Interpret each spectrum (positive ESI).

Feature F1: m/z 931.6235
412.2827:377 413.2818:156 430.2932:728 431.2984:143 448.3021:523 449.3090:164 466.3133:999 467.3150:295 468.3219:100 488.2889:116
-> The ion is C52H87N2O12+. Likely class: Steroids and steroid derivatives. tR 4.7 min.
Peak assignments: 449.3090: C23H45O8+; 430.2932: C26H40NO4+; 412.2827: C26H38NO3+

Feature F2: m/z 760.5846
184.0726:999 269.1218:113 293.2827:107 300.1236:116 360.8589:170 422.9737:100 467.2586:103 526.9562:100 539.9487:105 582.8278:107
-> Level 3: PC 34:1 | C42H82NO8P | [M+H]+. tR 4.8 min.
Peak assignments: 293.2827: C20H37O+

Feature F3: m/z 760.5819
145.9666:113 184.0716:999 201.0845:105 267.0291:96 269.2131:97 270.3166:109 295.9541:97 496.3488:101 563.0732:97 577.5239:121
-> phosphatidylcholine; PC 34:1; C42H82NO8P; [M+H]+. Only the total of carbons and double bonds is known. tR 5.7 min.
Peak assignments: 577.5239: C40H67NO+•; 270.3166: C18H40N+

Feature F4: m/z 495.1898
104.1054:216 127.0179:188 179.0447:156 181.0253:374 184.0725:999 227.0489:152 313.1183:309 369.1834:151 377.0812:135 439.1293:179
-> Unknown. tR 5.8 min.

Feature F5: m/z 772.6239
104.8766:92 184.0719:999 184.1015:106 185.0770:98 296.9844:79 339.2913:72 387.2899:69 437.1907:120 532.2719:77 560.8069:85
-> Level 3: PC O-36:2 | C44H86NO7P | [M+H]+. Only the total of carbons and double bonds is known. tR 5.9 min.
Peak assignments: 387.2899: C25H39O3+

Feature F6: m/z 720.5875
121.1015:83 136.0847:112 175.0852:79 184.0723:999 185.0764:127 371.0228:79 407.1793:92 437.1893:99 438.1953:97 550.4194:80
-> ether phosphatidylcholine; PC O-32:0; C40H82NO7P; [M+H]+. tR 5.9 min.
Peak assignments: 550.4194: C29H61NO6P+ (C11H22O lost); 121.1015: C9H13+

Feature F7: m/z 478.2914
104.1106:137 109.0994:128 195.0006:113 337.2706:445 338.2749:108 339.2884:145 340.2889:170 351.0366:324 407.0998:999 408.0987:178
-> Fragments are those of a lysophosphatidylethanolamine. Mass fits LPE 18:2, C23H44NO7P, as [M+H]+. Double-bond position and branching are not determined. tR 5.9 min.
Peak assignments: 339.2884: C21H39O3+ (C2H6NO4P lost)

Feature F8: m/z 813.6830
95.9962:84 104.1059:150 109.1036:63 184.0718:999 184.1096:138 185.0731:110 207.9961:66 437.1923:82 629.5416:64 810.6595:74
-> [M+H]+ of SM 42:2;O2, C47H93N2O6P (rule-based lipid annotation). Only the total of carbons and double bonds is known. tR 6.0 min.
Peak assignments: 184.1096: C6H19NO3P+; 104.1059: C5H14NO+

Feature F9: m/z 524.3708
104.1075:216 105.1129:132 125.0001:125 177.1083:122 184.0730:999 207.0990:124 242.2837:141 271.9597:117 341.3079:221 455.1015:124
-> Level 3: LPC 18:0 | C26H54NO7P | [M+H]+. Branching and the place of the chain on the backbone are not determined. tR 6.6 min.
Peak assignments: 341.3079: C24H39N+•; 242.2837: C16H36N+; 125.0001: C2H6O4P+; 104.1075: C5H14NO+

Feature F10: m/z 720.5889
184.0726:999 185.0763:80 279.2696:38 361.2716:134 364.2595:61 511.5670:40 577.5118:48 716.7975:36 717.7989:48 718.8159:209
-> Lipid: PC O-32:0 (C40H82NO7P, [M+H]+). tR 10.7 min.
Peak assignments: 364.2595: C18H39NO4P+; 361.2716: C23H37O3+

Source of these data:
Source given for the study: Pseudomonas aeruginosa group
Acquired on: maXis
Study design: Sputum samples from people with cystic fibrosis, healthy controls and a control group were grown in artificial media mimicking the CF lung at different pH values. The design tests how medium pH affects the metabolome of the resulting cultures. Raw sputum samples are also included.
Material: sputum (uncultured)
Study: WinCF pH Experiments
Repository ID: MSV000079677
